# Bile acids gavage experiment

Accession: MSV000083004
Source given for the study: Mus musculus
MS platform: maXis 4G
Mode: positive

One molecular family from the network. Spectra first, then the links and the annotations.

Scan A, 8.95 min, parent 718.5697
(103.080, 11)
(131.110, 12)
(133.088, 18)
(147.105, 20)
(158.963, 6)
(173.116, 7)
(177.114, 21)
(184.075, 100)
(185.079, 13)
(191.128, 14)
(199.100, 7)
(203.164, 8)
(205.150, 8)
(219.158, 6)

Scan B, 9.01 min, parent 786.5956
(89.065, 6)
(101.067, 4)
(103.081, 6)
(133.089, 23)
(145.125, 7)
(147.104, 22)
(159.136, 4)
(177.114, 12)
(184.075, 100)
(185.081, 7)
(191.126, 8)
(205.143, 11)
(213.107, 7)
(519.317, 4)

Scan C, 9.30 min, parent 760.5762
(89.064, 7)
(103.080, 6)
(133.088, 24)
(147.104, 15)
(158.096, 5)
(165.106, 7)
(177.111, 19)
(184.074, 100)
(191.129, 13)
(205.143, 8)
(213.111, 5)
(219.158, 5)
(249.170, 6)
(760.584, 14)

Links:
B vs C: delta m/z 26.019, +C2H2
C vs A: delta m/z 42.006, +C2H2O

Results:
C: Level 3: PC 34:1 | C42H82NO8P | [M+H]+.
B: Fragments are those of a phosphatidylcholine. Mass fits PC 36:2, C44H84NO8P, as [M+H]+. Only the total of carbons and double bonds is known.
A: [M+H]+ of PC O-32:1, C40H80NO7P (rule-based lipid annotation).
